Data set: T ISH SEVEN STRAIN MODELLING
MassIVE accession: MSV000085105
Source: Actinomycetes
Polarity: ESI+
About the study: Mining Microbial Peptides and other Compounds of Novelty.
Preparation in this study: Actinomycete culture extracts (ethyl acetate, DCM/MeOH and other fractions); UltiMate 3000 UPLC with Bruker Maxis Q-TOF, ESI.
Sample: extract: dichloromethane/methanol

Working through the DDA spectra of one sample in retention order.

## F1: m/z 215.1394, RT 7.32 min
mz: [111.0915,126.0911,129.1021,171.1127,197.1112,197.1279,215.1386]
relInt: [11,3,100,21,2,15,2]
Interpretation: C10H19N2O3+; most likely C10H18N2O3 as [M+H]+. No structure assigned. Class: Carboxylic acids and derivatives. (p = 0.87).
Candidates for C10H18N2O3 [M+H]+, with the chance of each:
  CC(O)CC(=O)NC1CCCCNC1=O (in silico), p=0.21
  other, p=0.79
Fragment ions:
  m/z 215.1386 precursor
  m/z 197.1279 C10H17N2O2+ (H2O lost)
  m/z 171.1127 C8H15N2O2+ (C2H4O lost)
  m/z 129.1021 C6H13N2O+ (C4H6O2 lost)
  m/z 111.0915 C6H11N2+

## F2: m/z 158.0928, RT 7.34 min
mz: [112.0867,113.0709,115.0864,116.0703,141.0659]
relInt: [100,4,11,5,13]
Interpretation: C6H12N3O2+; most likely C6H11N3O2 as [M+H]+. No structure assigned. (p = 0.93).
Candidates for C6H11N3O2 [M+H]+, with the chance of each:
  2-amino-5-(cyanoamino)pentanoic acid, N#CNCCCC(N)C(=O)O, p=0.39
  NC1=NCCCC(C(=O)O)N1, p=0.10
  other, p=0.51
Fragment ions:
  m/z 141.0659 C6H9N2O2+ (NH3 lost)
  m/z 116.0703 C5H10NO2+ (CH2N2 lost)
  m/z 115.0864 C5H11N2O+ (HNCO lost)
  m/z 112.0867 C5H10N3+ (CH2O2 lost)

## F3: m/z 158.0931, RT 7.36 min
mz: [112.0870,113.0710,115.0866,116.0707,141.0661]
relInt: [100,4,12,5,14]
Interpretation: C6H12N3O2+; most likely C6H11N3O2 as [M+H]+. No structure assigned. (p = 0.93).
Candidates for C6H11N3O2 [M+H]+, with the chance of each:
  2-amino-5-(cyanoamino)pentanoic acid, N#CNCCCC(N)C(=O)O, p=0.39
  NC1=NCCCC(C(=O)O)N1, p=0.10
  other, p=0.51
Fragment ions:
  m/z 141.0661 C6H9N2O2+ (NH3 lost)
  m/z 116.0707 C5H10NO2+ (CH2N2 lost)
  m/z 115.0866 C5H11N2O+ (HNCO lost)
  m/z 113.0710 C5H9N2O+ (CH3NO lost)
  m/z 112.0870 C5H10N3+ (CH2O2 lost)

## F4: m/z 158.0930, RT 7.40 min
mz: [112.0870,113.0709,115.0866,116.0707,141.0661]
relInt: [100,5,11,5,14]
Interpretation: C6H12N3O2+; most likely C6H11N3O2 as [M+H]+. No structure assigned. (p = 0.93).
Candidates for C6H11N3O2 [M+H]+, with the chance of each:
  2-amino-5-(cyanoamino)pentanoic acid, N#CNCCCC(N)C(=O)O, p=0.39
  NC1=NCCCC(C(=O)O)N1, p=0.10
  other, p=0.51
Fragment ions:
  m/z 141.0661 C6H9N2O2+ (NH3 lost)
  m/z 116.0707 C5H10NO2+ (CH2N2 lost)
  m/z 115.0866 C5H11N2O+ (HNCO lost)
  m/z 113.0709 C5H9N2O+ (CH3NO lost)
  m/z 112.0870 C5H10N3+ (CH2O2 lost)

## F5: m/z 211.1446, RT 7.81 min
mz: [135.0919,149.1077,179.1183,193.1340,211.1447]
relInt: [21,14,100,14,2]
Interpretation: Tentative composition C11H19N2O2+. (p = 0.68).
Fragment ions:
  m/z 211.1447 precursor
  m/z 193.1340 C11H17N2O+ (H2O lost)
  m/z 179.1183 C10H15N2O+ (CH4O lost)
  m/z 149.1077 C9H13N2+ (C2H6O2 lost)
  m/z 135.0919 C8H11N2+ (C3H8O2 lost)

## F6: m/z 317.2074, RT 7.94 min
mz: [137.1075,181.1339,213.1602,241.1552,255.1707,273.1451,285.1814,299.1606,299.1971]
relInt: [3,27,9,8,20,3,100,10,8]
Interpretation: C15H29N2O5+; most likely C15H28N2O5 as [M+H]+. No structure assigned. (p = 0.71).
Fragment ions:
  m/z 299.1971 C15H27N2O4+ (H2O lost)
  m/z 285.1814 C14H25N2O4+ (CH4O lost)
  m/z 255.1707 C13H23N2O3+ (C2H6O2 lost)
  m/z 241.1552 C12H21N2O3+ (C3H8O2 lost)
  m/z 213.1602 C11H21N2O2+
  m/z 181.1339 C10H17N2O+

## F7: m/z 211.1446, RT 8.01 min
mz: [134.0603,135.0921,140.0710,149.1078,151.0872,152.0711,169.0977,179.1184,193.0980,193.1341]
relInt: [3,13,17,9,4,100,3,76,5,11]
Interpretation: Tentative composition C11H19N2O2+. (p = 0.68).
Fragment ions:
  m/z 193.1341 C11H17N2O+ (H2O lost)
  m/z 179.1184 C10H15N2O+ (CH4O lost)
  m/z 152.0711 C8H10NO2+ (C3H9N lost)
  m/z 149.1078 C9H13N2+ (C2H6O2 lost)
  m/z 140.0710 C7H10NO2+ (C4H9N lost)
  m/z 135.0921 C8H11N2+ (C3H8O2 lost)

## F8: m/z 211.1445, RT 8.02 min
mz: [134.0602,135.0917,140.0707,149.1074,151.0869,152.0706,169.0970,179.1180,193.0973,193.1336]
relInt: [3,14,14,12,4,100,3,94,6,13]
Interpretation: Tentative composition C11H19N2O2+. (p = 0.68).
Fragment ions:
  m/z 193.1336 C11H17N2O+ (H2O lost)
  m/z 179.1180 C10H15N2O+ (CH4O lost)
  m/z 152.0706 C8H10NO2+ (C3H9N lost)
  m/z 149.1074 C9H13N2+ (C2H6O2 lost)
  m/z 140.0707 C7H10NO2+ (C4H9N lost)
  m/z 135.0917 C8H11N2+ (C3H8O2 lost)

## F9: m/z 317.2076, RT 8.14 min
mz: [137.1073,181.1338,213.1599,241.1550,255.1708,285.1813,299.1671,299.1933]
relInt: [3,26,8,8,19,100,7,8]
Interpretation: C15H29N2O5+; most likely C15H28N2O5 as [M+H]+. No structure assigned. (p = 0.71).
Fragment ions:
  m/z 299.1933 C15H27N2O4+ (H2O lost)
  m/z 285.1813 C14H25N2O4+ (CH4O lost)
  m/z 255.1708 C13H23N2O3+ (C2H6O2 lost)
  m/z 241.1550 C12H21N2O3+ (C3H8O2 lost)
  m/z 213.1599 C11H21N2O2+
  m/z 181.1338 C10H17N2O+

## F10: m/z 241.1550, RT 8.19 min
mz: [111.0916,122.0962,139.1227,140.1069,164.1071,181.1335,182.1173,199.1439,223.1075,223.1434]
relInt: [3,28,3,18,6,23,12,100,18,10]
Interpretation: C12H21N2O3+; most likely C12H20N2O3 as [M+H]+. No structure assigned. (p = 0.83).
Fragment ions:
  m/z 223.1434 C12H19N2O2+ (H2O lost)
  m/z 199.1439 C10H19N2O2+ (C2H2O lost)
  m/z 181.1335 C10H17N2O+ (C2H4O2 lost)
  m/z 164.1071 C10H14NO+ (C2H7NO2 lost)
  m/z 122.0962 C8H12N+

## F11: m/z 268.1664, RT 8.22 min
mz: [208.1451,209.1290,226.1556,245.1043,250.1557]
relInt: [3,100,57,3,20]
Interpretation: C13H22N3O3+; most likely C13H21N3O3 as [M+H]+. No structure assigned. (p = 0.93).
Candidates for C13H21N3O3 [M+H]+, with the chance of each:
  CC(=O)NCCCCC1NC(=O)C2CCCN2C1=O (in silico), p=0.21
  other, p=0.79
Fragment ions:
  m/z 250.1557 C13H20N3O2+ (H2O lost)
  m/z 209.1290 C11H17N2O2+ (C2H5NO lost)

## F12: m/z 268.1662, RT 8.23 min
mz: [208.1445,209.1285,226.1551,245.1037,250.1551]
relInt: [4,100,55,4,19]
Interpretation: C13H22N3O3+; most likely C13H21N3O3 as [M+H]+. No structure assigned. (p = 0.93).
Candidates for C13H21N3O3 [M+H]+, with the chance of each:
  CC(=O)NCCCCC1NC(=O)C2CCCN2C1=O (in silico), p=0.21
  other, p=0.79
Fragment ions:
  m/z 250.1551 C13H20N3O2+ (H2O lost)
  m/z 226.1551 C11H20N3O2+ (C2H2O lost)
  m/z 209.1285 C11H17N2O2+ (C2H5NO lost)

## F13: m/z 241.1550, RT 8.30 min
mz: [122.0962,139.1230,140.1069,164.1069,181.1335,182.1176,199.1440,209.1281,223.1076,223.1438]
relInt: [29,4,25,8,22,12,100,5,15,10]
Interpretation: C12H21N2O3+; most likely C12H20N2O3 as [M+H]+. No structure assigned. (p = 0.83).
Fragment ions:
  m/z 223.1438 C12H19N2O2+ (H2O lost)
  m/z 209.1281 C11H17N2O2+ (CH4O lost)
  m/z 199.1440 C10H19N2O2+ (C2H2O lost)
  m/z 181.1335 C10H17N2O+ (C2H4O2 lost)
  m/z 164.1069 C10H14NO+ (C2H7NO2 lost)
  m/z 139.1230 C8H15N2+
  m/z 122.0962 C8H12N+

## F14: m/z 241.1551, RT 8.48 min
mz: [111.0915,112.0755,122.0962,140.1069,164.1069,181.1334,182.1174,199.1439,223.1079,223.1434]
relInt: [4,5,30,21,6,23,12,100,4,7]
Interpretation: C12H21N2O3+; most likely C12H20N2O3 as [M+H]+. No structure assigned. (p = 0.84).
Fragment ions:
  m/z 223.1434 C12H19N2O2+ (H2O lost)
  m/z 199.1439 C10H19N2O2+ (C2H2O lost)
  m/z 181.1334 C10H17N2O+ (C2H4O2 lost)
  m/z 164.1069 C10H14NO+ (C2H7NO2 lost)
  m/z 122.0962 C8H12N+
  m/z 112.0755 C6H10NO+
  m/z 111.0915 C6H11N2+

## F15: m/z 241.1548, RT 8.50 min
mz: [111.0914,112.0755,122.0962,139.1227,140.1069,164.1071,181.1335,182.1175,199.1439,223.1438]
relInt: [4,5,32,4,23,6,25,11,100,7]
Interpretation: C12H21N2O3+; most likely C12H20N2O3 as [M+H]+. No structure assigned. (p = 0.84).
Fragment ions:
  m/z 223.1438 C12H19N2O2+ (H2O lost)
  m/z 199.1439 C10H19N2O2+ (C2H2O lost)
  m/z 181.1335 C10H17N2O+ (C2H4O2 lost)
  m/z 164.1071 C10H14NO+ (C2H7NO2 lost)
  m/z 139.1227 C8H15N2+
  m/z 122.0962 C8H12N+
  m/z 112.0755 C6H10NO+

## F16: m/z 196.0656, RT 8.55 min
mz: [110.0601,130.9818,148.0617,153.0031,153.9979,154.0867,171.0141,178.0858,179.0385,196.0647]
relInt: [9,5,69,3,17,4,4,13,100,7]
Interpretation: C7H10N5S+; most likely C7H9N5S as [M+H]+. No structure assigned. (p = 0.99).
Fragment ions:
  m/z 196.0647 precursor
  m/z 179.0385 C7H7N4S+ (NH3 lost)
  m/z 148.0617 C6H6N5+ (CH4S lost)

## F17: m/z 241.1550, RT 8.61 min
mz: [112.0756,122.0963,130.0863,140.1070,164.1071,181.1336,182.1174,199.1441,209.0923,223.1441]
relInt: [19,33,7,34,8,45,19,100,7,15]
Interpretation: C12H21N2O3+; most likely C12H20N2O3 as [M+H]+. No structure assigned. (p = 0.84).
Fragment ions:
  m/z 223.1441 C12H19N2O2+ (H2O lost)
  m/z 199.1441 C10H19N2O2+ (C2H2O lost)
  m/z 181.1336 C10H17N2O+ (C2H4O2 lost)
  m/z 164.1071 C10H14NO+ (C2H7NO2 lost)
  m/z 130.0863 C6H12NO2+
  m/z 122.0963 C8H12N+
  m/z 112.0756 C6H10NO+

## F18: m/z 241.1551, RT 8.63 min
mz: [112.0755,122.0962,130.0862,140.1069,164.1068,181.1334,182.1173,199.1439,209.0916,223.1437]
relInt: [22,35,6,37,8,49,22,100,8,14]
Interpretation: C12H21N2O3+; most likely C12H20N2O3 as [M+H]+. No structure assigned. (p = 0.84).
Fragment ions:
  m/z 223.1437 C12H19N2O2+ (H2O lost)
  m/z 199.1439 C10H19N2O2+ (C2H2O lost)
  m/z 181.1334 C10H17N2O+ (C2H4O2 lost)
  m/z 164.1068 C10H14NO+ (C2H7NO2 lost)
  m/z 130.0862 C6H12NO2+
  m/z 122.0962 C8H12N+
  m/z 112.0755 C6H10NO+

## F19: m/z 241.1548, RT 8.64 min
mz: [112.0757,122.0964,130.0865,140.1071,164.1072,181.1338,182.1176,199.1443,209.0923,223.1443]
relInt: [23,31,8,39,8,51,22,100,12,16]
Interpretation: C12H21N2O3+; most likely C12H20N2O3 as [M+H]+. No structure assigned. (p = 0.84).
Fragment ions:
  m/z 223.1443 C12H19N2O2+ (H2O lost)
  m/z 199.1443 C10H19N2O2+ (C2H2O lost)
  m/z 181.1338 C10H17N2O+ (C2H4O2 lost)
  m/z 164.1072 C10H14NO+ (C2H7NO2 lost)
  m/z 130.0865 C6H12NO2+
  m/z 122.0964 C8H12N+
  m/z 112.0757 C6H10NO+

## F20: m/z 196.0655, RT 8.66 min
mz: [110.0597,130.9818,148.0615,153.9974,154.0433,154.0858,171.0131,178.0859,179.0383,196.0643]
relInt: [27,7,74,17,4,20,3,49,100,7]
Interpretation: C7H10N5S+; most likely C7H9N5S as [M+H]+. No structure assigned. (p = 0.99).
Fragment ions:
  m/z 196.0643 precursor
  m/z 179.0383 C7H7N4S+ (NH3 lost)
  m/z 154.0433 C6H8N3S+ (CH2N2 lost)
  m/z 148.0615 C6H6N5+ (CH4S lost)

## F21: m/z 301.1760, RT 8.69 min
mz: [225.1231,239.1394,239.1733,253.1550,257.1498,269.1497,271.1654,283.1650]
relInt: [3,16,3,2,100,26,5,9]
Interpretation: Level 4: C14H24N2O5 | [M+H]+.
Fragment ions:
  m/z 283.1650 C14H23N2O4+ (H2O lost)
  m/z 271.1654 C13H23N2O4+ (CH2O lost)
  m/z 269.1497 C13H21N2O4+ (CH4O lost)
  m/z 257.1498 C12H21N2O4+ (C2H4O lost)
  m/z 239.1394 C12H19N2O3+ (C2H6O2 lost)

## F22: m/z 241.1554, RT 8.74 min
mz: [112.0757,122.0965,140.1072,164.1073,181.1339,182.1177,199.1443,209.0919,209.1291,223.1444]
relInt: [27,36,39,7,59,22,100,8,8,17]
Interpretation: C12H21N2O3+; most likely C12H20N2O3 as [M+H]+. No structure assigned. (p = 0.84).
Fragment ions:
  m/z 223.1444 C12H19N2O2+ (H2O lost)
  m/z 209.1291 C11H17N2O2+ (CH4O lost)
  m/z 199.1443 C10H19N2O2+ (C2H2O lost)
  m/z 181.1339 C10H17N2O+ (C2H4O2 lost)
  m/z 164.1073 C10H14NO+ (C2H7NO2 lost)
  m/z 122.0965 C8H12N+
  m/z 112.0757 C6H10NO+

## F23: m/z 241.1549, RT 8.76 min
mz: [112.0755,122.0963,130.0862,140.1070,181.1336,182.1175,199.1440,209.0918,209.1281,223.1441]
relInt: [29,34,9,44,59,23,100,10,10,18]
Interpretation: C12H21N2O3+; most likely C12H20N2O3 as [M+H]+. No structure assigned. (p = 0.84).
Fragment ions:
  m/z 223.1441 C12H19N2O2+ (H2O lost)
  m/z 209.1281 C11H17N2O2+ (CH4O lost)
  m/z 199.1440 C10H19N2O2+ (C2H2O lost)
  m/z 181.1336 C10H17N2O+ (C2H4O2 lost)
  m/z 130.0862 C6H12NO2+
  m/z 122.0963 C8H12N+
  m/z 112.0755 C6H10NO+

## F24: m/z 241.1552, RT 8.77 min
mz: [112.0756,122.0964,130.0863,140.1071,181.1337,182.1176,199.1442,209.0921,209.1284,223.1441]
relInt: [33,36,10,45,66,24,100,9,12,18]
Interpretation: C12H21N2O3+; most likely C12H20N2O3 as [M+H]+. No structure assigned. (p = 0.84).
Fragment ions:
  m/z 223.1441 C12H19N2O2+ (H2O lost)
  m/z 209.1284 C11H17N2O2+ (CH4O lost)
  m/z 199.1442 C10H19N2O2+ (C2H2O lost)
  m/z 181.1337 C10H17N2O+ (C2H4O2 lost)
  m/z 130.0863 C6H12NO2+
  m/z 122.0964 C8H12N+
  m/z 112.0756 C6H10NO+

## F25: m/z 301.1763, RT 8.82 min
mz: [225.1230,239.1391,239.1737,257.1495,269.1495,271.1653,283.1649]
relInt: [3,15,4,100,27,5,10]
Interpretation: Formula C14H24N2O5 ([M+H]+), rings plus double bonds: 4. No structure assigned.
Fragment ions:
  m/z 283.1649 C14H23N2O4+ (H2O lost)
  m/z 271.1653 C13H23N2O4+ (CH2O lost)
  m/z 269.1495 C13H21N2O4+ (CH4O lost)
  m/z 257.1495 C12H21N2O4+ (C2H4O lost)
  m/z 239.1737 C13H23N2O2+ (CH2O3 lost)
  m/z 239.1391 C12H19N2O3+ (C2H6O2 lost)

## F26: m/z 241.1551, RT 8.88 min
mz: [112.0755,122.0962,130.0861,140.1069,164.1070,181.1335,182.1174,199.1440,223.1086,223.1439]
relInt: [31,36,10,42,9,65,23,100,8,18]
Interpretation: C12H21N2O3+; most likely C12H20N2O3 as [M+H]+. No structure assigned. (p = 0.84).
Fragment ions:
  m/z 223.1439 C12H19N2O2+ (H2O lost)
  m/z 199.1440 C10H19N2O2+ (C2H2O lost)
  m/z 181.1335 C10H17N2O+ (C2H4O2 lost)
  m/z 164.1070 C10H14NO+ (C2H7NO2 lost)
  m/z 130.0861 C6H12NO2+
  m/z 122.0962 C8H12N+
  m/z 112.0755 C6H10NO+

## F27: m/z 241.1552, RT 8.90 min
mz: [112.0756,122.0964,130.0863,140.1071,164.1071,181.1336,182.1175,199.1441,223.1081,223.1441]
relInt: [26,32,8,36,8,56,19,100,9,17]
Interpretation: C12H21N2O3+; most likely C12H20N2O3 as [M+H]+. No structure assigned. (p = 0.84).
Fragment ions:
  m/z 223.1441 C12H19N2O2+ (H2O lost)
  m/z 199.1441 C10H19N2O2+ (C2H2O lost)
  m/z 181.1336 C10H17N2O+ (C2H4O2 lost)
  m/z 164.1071 C10H14NO+ (C2H7NO2 lost)
  m/z 130.0863 C6H12NO2+
  m/z 122.0964 C8H12N+
  m/z 112.0756 C6H10NO+

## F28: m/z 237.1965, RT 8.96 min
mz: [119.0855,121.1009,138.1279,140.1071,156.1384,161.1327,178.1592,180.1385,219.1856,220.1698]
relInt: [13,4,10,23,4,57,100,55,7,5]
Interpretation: Tentative composition C14H25N2O+. (p = 0.52).
Fragment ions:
  m/z 220.1698 C14H22NO+ (NH3 lost)
  m/z 219.1856 C14H23N2+ (H2O lost)
  m/z 180.1385 C11H18NO+ (C3H7N lost)
  m/z 178.1592 C12H20N+ (C2H5NO lost)
  m/z 161.1327 C12H17+ (C2H8N2O lost)
  m/z 156.1384 C9H18NO+ (C5H7N lost)
  m/z 138.1279 C9H16N+ (C5H9NO lost)
  m/z 121.1009 C9H13+
  m/z 119.0855 C9H11+

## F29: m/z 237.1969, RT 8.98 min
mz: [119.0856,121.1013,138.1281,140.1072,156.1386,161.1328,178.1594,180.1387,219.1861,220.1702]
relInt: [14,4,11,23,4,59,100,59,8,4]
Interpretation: Tentative composition C14H25N2O+. (p = 0.52).
Fragment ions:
  m/z 220.1702 C14H22NO+ (NH3 lost)
  m/z 219.1861 C14H23N2+ (H2O lost)
  m/z 180.1387 C11H18NO+ (C3H7N lost)
  m/z 178.1594 C12H20N+ (C2H5NO lost)
  m/z 161.1328 C12H17+ (C2H8N2O lost)
  m/z 156.1386 C9H18NO+ (C5H7N lost)
  m/z 138.1281 C9H16N+ (C5H9NO lost)
  m/z 121.1013 C9H13+
  m/z 119.0856 C9H11+

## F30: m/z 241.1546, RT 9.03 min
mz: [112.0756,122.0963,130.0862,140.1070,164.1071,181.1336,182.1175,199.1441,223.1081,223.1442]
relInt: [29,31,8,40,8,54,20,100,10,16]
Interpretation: C12H21N2O3+; most likely C12H20N2O3 as [M+H]+. No structure assigned. (p = 0.84).
Fragment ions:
  m/z 223.1442 C12H19N2O2+ (H2O lost)
  m/z 199.1441 C10H19N2O2+ (C2H2O lost)
  m/z 181.1336 C10H17N2O+ (C2H4O2 lost)
  m/z 164.1071 C10H14NO+ (C2H7NO2 lost)
  m/z 130.0862 C6H12NO2+
  m/z 122.0963 C8H12N+
  m/z 112.0756 C6H10NO+
